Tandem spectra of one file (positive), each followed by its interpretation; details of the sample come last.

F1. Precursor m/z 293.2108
275.2004|999 = C18H27O2+ (H2O lost)
107.0856|964 = C8H11+
105.0700|290 = C8H9+
79.0545|270 = C6H7+
91.0543|214 = C7H7+
133.1013|208 = C10H13+
119.0857|205 = C9H11+
93.0700|200 = C7H9+
147.1169|172 = C11H15+
97.1013|163 = C7H13+
Composition C18H29O3+; not identified further. Class: Fatty Acyls. (p = 0.99). Observed at 617 s.

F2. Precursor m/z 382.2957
95.0856|999 = C7H11+
382.2958|435 = precursor
336.2534|186 = C20H34NO3+ (C2H6O lost)
101.0962|92 = C6H13O+
97.1013|68 = C7H13+
242.1752|68 = C13H24NO3+
113.0961|65 = C7H13O+
282.2065|53 = C16H28NO3+
93.0701|42 = C7H9+
Composition C22H40NO4+; not identified further. (p = 0.99). Observed at 545 s.

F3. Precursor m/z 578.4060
578.4060|999 = precursor
161.1327|148 = C12H17+
255.2108|115 = C19H27+
560.3959|95 = C33H54NO6+ (H2O lost)
147.1169|64 = C11H15+
70.0655|47 = C4H8N+
126.1278|44 = C8H16N+
85.0285|43 = C4H5O2+
145.1014|42 = C11H13+
159.1170|42 = C12H15+
Composition C33H56NO7+; not identified further. Class: Steroids and steroid derivatives. (p = 1.00). Observed at 547 s.

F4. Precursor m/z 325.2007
289.1795|999 = C18H25O3+ (2 H2O lost)
307.1899|979 = C18H27O4+ (H2O lost)
109.0649|972 = C7H9O+
325.1995|848 = precursor
85.0285|656 = C4H5O2+
121.0649|610 = C8H9O+
97.1013|550 = C7H13+
95.0492|524 = C6H7O+
81.0701|514 = C6H9+
125.0962|497 = C8H13O+
Composition C18H29O5+; not identified further. (p = 0.98). Observed at 567 s.

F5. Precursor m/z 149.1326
149.1326|999 = precursor
81.0701|601 = C6H9+ (C5H8 lost)
93.0700|556 = C7H9+ (C4H8 lost)
107.0856|510 = C8H11+ (C3H6 lost)
79.0545|243 = C6H7+ (C5H10 lost)
121.1013|198 = C9H13+ (C2H4 lost)
95.0856|91 = C7H11+ (C4H6 lost)
91.0543|69 = C7H7+ (C4H10 lost)
83.0857|39 = C6H11+ (C5H6 lost)
95.0492|31
Composition C11H17+; not identified further. (p = 1.00). Observed at 595 s.

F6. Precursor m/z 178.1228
178.1228|999 = precursor
119.0493|766 = C8H7O+ (C3H9N lost)
91.0543|400 = C7H7+ (C4H9NO lost)
150.0548|50
172.9525|37
Composition C11H16NO+; not identified further. (p = 1.00). Observed at 576 s.
Chance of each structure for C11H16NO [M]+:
  [(E)-2-(4-hydroxyphenyl)ethenyl]-trimethylazanium, C[N+](C)(C)C=Cc1ccc(O)cc1: 0.12
  trimethyl(phenacyl)azanium, C[N+](C)(C)CC(=O)c1ccccc1: 0.10
  trimethyl-(4-methylbenzoyl)azanium, Cc1ccc(C(=O)[N+](C)(C)C)cc1: 0.06
  (2-formylphenyl)methyl-trimethylazanium, C[N+](C)(C)Cc1ccccc1C=O: 0.05
  not listed: 0.67

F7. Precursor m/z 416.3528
416.3529|999 = precursor
161.1327|188 = C12H17+
398.3422|119 = C27H44NO+ (H2O lost)
255.2108|81 = C19H27+
273.2211|71 = C19H29O+
147.1169|46 = C11H15+
126.1279|43 = C8H16N+
70.0655|30 = C4H8N+
107.0857|25 = C8H11+
159.1170|24 = C12H15+
Putatively Tomatidine (C27H45NO2, [M+H]+): CC1CCC2(NC1)OC1CC3C4CCC5CC(O)CCC5(C)C4CCC3(C)C1C2C. Class: Steroids and steroid derivatives. Observed at 566 s.

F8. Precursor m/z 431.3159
273.2213|999 = C19H29O+
161.1327|625 = C12H17+
255.2108|335 = C19H27+
147.1169|116 = C11H15+
431.3159|96 = precursor
159.1171|86 = C12H15+
105.0700|79 = C8H9+
145.1013|61 = C11H13+
158.1542|60
107.0856|55 = C8H11+
Ion C27H43O4+, likely [M+H]+ of C27H42O4; structure open. (p = 0.94). Observed at 581 s.

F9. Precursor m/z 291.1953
291.1951|999 = precursor
149.0963|819 = C10H13O+
107.0492|661 = C7H7O+
273.1848|437 = C18H25O2+ (H2O lost)
93.0700|330 = C7H9+
131.0856|285 = C10H11+
105.0700|282 = C8H9+
109.0649|277 = C7H9O+
79.0545|270 = C6H7+
81.0701|270 = C6H9+
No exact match. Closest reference: FA 18:4+1O, CCC=CCC1C(=O)C=CC1CCCCCCCC(=O)O ([M+H-H2O]+ 275.2006), shifted by +15.9949 (+O). 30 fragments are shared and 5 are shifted. Ion formula C18H27O3+. Probably an extra oxygen (hydroxylated or oxidized form); the site is not known. The formula is firmer than the structure. Observed at 558 s.

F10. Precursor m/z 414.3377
414.3379|999 = precursor
161.1327|204 = C12H17+
396.3269|128 = C27H42NO+ (H2O lost)
271.2056|91 = C19H27O+
126.1279|48 = C8H16N+
70.0655|41 = C4H8N+
253.1951|29 = C19H25+
124.1122|27 = C8H14N+
114.0915|22 = C6H12NO+
95.0856|20 = C7H11+
Composition C27H44NO2+; not identified further. Class: Steroids and steroid derivatives. (p = 1.00). Observed at 564 s.

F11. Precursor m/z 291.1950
291.1951|999 = precursor
273.1849|482 = C18H25O2+ (H2O lost)
135.0805|464 = C9H11O+
107.0493|433 = C7H7O+
149.0963|264 = C10H13O+
93.0700|263 = C7H9+
105.0700|261 = C8H9+
81.0701|259 = C6H9+
79.0545|235 = C6H7+
91.0543|228 = C7H7+
Composition C18H27O3+; not identified further. (p = 1.00). Observed at 584 s.

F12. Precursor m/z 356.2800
95.0856|999 = C7H11+
356.2802|671 = precursor
310.2375|464 = C18H32NO3+ (C2H6O lost)
182.1178|442 = C10H16NO2+
112.1122|196 = C7H14N+
198.1490|195 = C11H20NO2+
200.1284|190 = C10H18NO3+
119.0857|187 = C9H11+
109.1013|183 = C8H13+
140.1434|167 = C9H18N+
Composition C20H38NO4+; not identified further. (p = 0.99). Observed at 549 s.

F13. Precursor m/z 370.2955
97.1013|999 = C7H13+
370.2960|930 = precursor
338.2690|659 = C20H36NO3+ (CH4O lost)
242.1753|216 = C13H24NO3+
129.1275|181 = C8H17O+
240.1598|89 = C13H22NO3+
227.1520|86
112.0759|80 = C6H10NO+
98.0602|72 = C5H8NO+
228.1598|62 = C12H22NO3+
Composition C21H40NO4+; not identified further. (p = 0.99). Observed at 547 s.

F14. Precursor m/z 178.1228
178.1228|999 = precursor
119.0493|774 = C8H7O+ (C3H9N lost)
91.0543|425 = C7H7+ (C4H9NO lost)
172.9525|70
150.0549|60
105.0336|47 = C7H5O+ (C4H11N lost)
Composition C11H16NO+; not identified further. (p = 1.00). Observed at 551 s.
Chance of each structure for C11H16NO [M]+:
  [(E)-2-(4-hydroxyphenyl)ethenyl]-trimethylazanium, C[N+](C)(C)C=Cc1ccc(O)cc1: 0.12
  trimethyl(phenacyl)azanium, C[N+](C)(C)CC(=O)c1ccccc1: 0.10
  trimethyl-(4-methylbenzoyl)azanium, Cc1ccc(C(=O)[N+](C)(C)C)cc1: 0.06
  (2-formylphenyl)methyl-trimethylazanium, C[N+](C)(C)Cc1ccccc1C=O: 0.05
  not listed: 0.67

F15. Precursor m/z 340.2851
340.2853|999 = precursor
277.2161|768 = C18H29O2+ (C2H9NO lost)
322.2742|446 = C20H36NO2+ (H2O lost)
81.0701|270 = C6H9+
93.0700|246 = C7H9+
79.0545|189 = C6H7+
97.1013|184 = C7H13+
109.1013|184 = C8H13+
107.0857|179 = C8H11+
125.0962|159 = C8H13O+
Composition C20H38NO3+; not identified further. (p = 1.00). Observed at 579 s.

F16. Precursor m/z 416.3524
416.3528|999 = precursor
161.1326|204 = C12H17+
255.2109|126 = C19H27+
398.3421|105 = C27H44NO+ (H2O lost)
273.2211|92 = C19H29O+
147.1170|44 = C11H15+
70.0655|40 = C4H8N+
126.1278|39 = C8H16N+
159.1169|33 = C12H15+
105.0699|28 = C8H9+
Tomatidine, C27H45NO2, [M+H]+, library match (level 2). SMILES CC1CCC2(NC1)OC1CC3C4CCC5CC(O)CCC5(C)C4CCC3(C)C1C2C. Belongs to Steroids and steroid derivatives. Observed at 611 s.

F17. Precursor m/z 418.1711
85.0286|999 = C4H5O2+
127.0391|815 = C6H7O3+
105.0183|638 = C3H5O4+
97.0285|358 = C5H5O2+
87.0078|343 = C3H3O3+
109.0285|316 = C6H5O2+
145.0496|288 = C6H9O4+
159.0290|210 = C6H7O5+
231.0501|196 = C9H11O7+
81.0337|181 = C5H5O+
Level 3: related to the [M+NH4]+ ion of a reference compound, Cc1cc(OC2OC(COC(=O)CC(=O)O)C(O)C(O)C2O)c(C(C)C)cc1O, with -CH2 (-14.0157 Da). 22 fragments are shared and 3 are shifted. Ion C18H28NO10+, neutral C18H24O10. Most simply one CH2 fewer (demethylated form or lower homolog), position undetermined. The formula is firmer than the structure. Observed at 591 s.

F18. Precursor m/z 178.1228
178.1228|999 = precursor
119.0493|775 = C8H7O+ (C3H9N lost)
91.0543|417 = C7H7+ (C4H9NO lost)
150.0552|47
Composition C11H16NO+; not identified further. (p = 1.00). Observed at 606 s.
Chance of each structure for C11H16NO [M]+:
  [(E)-2-(4-hydroxyphenyl)ethenyl]-trimethylazanium, C[N+](C)(C)C=Cc1ccc(O)cc1: 0.12
  trimethyl(phenacyl)azanium, C[N+](C)(C)CC(=O)c1ccccc1: 0.10
  trimethyl-(4-methylbenzoyl)azanium, Cc1ccc(C(=O)[N+](C)(C)C)cc1: 0.06
  (2-formylphenyl)methyl-trimethylazanium, C[N+](C)(C)Cc1ccccc1C=O: 0.05
  not listed: 0.67

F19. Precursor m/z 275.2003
275.2004|999 = precursor
105.0700|403 = C8H9+
147.1169|326 = C11H15+
133.1013|319 = C10H13+
119.0856|256 = C9H11+
91.0543|203 = C7H7+
145.1013|162 = C11H13+
159.1170|128 = C12H15+
257.1901|107 = C18H25O+ (H2O lost)
131.0856|98 = C10H11+
Composition C18H27O2+; not identified further. Class: Fatty Acyls. (p = 1.00). Observed at 617 s.

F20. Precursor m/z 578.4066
578.4059|999 = precursor
161.1327|167 = C12H17+
255.2108|126 = C19H27+
560.3954|94 = C33H54NO6+ (H2O lost)
147.1170|73 = C11H15+
70.0655|51 = C4H8N+
159.1171|46 = C12H15+
126.1279|45 = C8H16N+
85.0285|45 = C4H5O2+
97.0285|39 = C5H5O2+
Composition C33H56NO7+; not identified further. Class: Steroids and steroid derivatives. (p = 0.98). Observed at 565 s.

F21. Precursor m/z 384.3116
384.3115|999 = precursor
366.3008|288 = C22H40NO3+ (H2O lost)
112.1121|214 = C7H14N+
95.0856|138 = C7H11+
81.0701|67 = C6H9+
116.0708|65 = C5H10NO2+
98.0602|62 = C5H8NO+
93.0700|55 = C7H9+
320.2588|53 = C20H34NO2+ (C2H8O2 lost)
338.2692|50 = C20H36NO3+ (C2H6O lost)
Composition C22H42NO4+; not identified further. (p = 0.94). Observed at 572 s.

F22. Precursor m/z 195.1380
81.0701|999 = C6H9+
93.0700|700 = C7H9+
135.1169|602 = C10H15+ (C2H4O2 lost)
195.1379|477 = precursor
95.0856|442 = C7H11+
133.1013|397 = C10H13+ (C2H6O2 lost)
107.0856|370 = C8H11+ (C4H8O2 lost)
79.0544|365 = C6H7+
91.0543|348 = C7H7+
121.1012|336 = C9H13+ (C3H6O2 lost)
Composition C12H19O2+; not identified further. (p = 1.00). Observed at 594 s.

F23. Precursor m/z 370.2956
95.0856|999 = C7H11+
370.2965|618 = precursor
338.2693|381 = C20H36NO3+ (CH4O lost)
109.1013|253 = C8H13+
119.0857|221 = C9H11+
228.1597|213 = C12H22NO3+
81.0702|190 = C6H9+
137.0962|189 = C9H13O+
93.0700|187 = C7H9+
226.1806|170 = C13H24NO2+
Composition C21H40NO4+; not identified further. (p = 1.00). Observed at 574 s.

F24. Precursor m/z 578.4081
578.4058|999 = precursor
161.1327|164 = C12H17+
255.2108|135 = C19H27+
560.3955|101 = C33H54NO6+ (H2O lost)
147.1170|79 = C11H15+
85.0286|58 = C4H5O2+
91.0391|53 = C3H7O3+
70.0655|51 = C4H8N+
159.1171|50 = C12H15+
126.1279|48 = C8H16N+
Ion C33H56NO7+, likely [M+H]+ of C33H55NO7; structure open. (p = 0.98). Observed at 560 s.
Chance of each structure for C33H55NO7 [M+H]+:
  CC1CCC2(NC1)OC1CC3C4CCC5CC(OC6OC(CO)C(O)C(O)C6O)CCC5(C)C4CCC3(C)C1C2C: 0.46
  not listed: 0.54

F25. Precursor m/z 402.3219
130.1228|999 = C7H16NO+
95.0856|210 = C7H11+
154.1228|204 = C9H16NO+
402.3218|193 = precursor
384.3112|155 = C22H42NO4+ (H2O lost)
338.2688|123 = C20H36NO3+ (C2H8O2 lost)
109.1012|68 = C8H13+
97.1012|58 = C7H13+
71.0495|55 = C4H7O+
258.1705|54 = C13H24NO4+
Ion C22H44NO5+, likely [M+H]+ of C22H43NO5; structure open. (p = 0.89). Observed at 569 s.

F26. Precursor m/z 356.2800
95.0856|999 = C7H11+
356.2802|665 = precursor
156.1386|633 = C9H18NO+
324.2534|397 = C19H34NO3+ (CH4O lost)
214.1441|286 = C11H20NO3+
212.1646|238 = C12H22NO2+
109.1013|230 = C8H13+
93.0700|195 = C7H9+
173.1177|175 = C9H17O3+
119.0857|167 = C9H11+
Composition C20H38NO4+; not identified further. (p = 1.00). Observed at 559 s.

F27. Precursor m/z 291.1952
291.1951|999 = precursor
273.1848|466 = C18H25O2+ (H2O lost)
107.0493|419 = C7H7O+
149.0963|365 = C10H13O+
93.0700|323 = C7H9+
135.0805|322 = C9H11O+
81.0701|294 = C6H9+
79.0545|279 = C6H7+
95.0856|273 = C7H11+
119.0856|251 = C9H11+
Composition C18H27O3+; not identified further. (p = 1.00). Observed at 611 s.

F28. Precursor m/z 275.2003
275.2004|999 = precursor
105.0700|372 = C8H9+
133.1013|370 = C10H13+
119.0857|295 = C9H11+
147.1170|257 = C11H15+
91.0543|249 = C7H7+
81.0701|166 = C6H9+
93.0700|150 = C7H9+
145.1013|142 = C11H13+
107.0856|128 = C8H11+
Composition C18H27O2+; not identified further. Class: Fatty Acyls. (p = 1.00). Observed at 589 s.

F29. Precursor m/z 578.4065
578.4061|999 = precursor
161.1327|164 = C12H17+
255.2109|119 = C19H27+
560.3955|94 = C33H54NO6+ (H2O lost)
147.1169|78 = C11H15+
85.0286|49 = C4H5O2+
70.0655|49 = C4H8N+
159.1170|47 = C12H15+
91.0391|46 = C3H7O3+
105.0700|42 = C8H9+
Composition C33H56NO7+; not identified further. Class: Steroids and steroid derivatives. (p = 1.00). Observed at 576 s.

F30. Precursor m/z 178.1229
178.1228|999 = precursor
119.0493|787 = C8H7O+ (C3H9N lost)
91.0543|429 = C7H7+ (C4H9NO lost)
150.0551|55
Composition C11H16NO+; not identified further. (p = 1.00). Observed at 616 s.
Chance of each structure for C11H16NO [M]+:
  [(E)-2-(4-hydroxyphenyl)ethenyl]-trimethylazanium, C[N+](C)(C)C=Cc1ccc(O)cc1: 0.12
  trimethyl(phenacyl)azanium, C[N+](C)(C)CC(=O)c1ccccc1: 0.10
  trimethyl-(4-methylbenzoyl)azanium, Cc1ccc(C(=O)[N+](C)(C)C)cc1: 0.06
  (2-formylphenyl)methyl-trimethylazanium, C[N+](C)(C)Cc1ccccc1C=O: 0.05
  not listed: 0.67

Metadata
Species: Solanum lycopersicum
Mass spectrometer: Q Exactive
Study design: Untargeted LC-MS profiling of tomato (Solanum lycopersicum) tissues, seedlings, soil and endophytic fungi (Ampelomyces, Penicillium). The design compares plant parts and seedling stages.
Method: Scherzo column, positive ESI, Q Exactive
Extract: methanol-water (1:1)
Material: Seedling
Time: 1 days post planting
Project: Tomato Endophyte Positive Mode
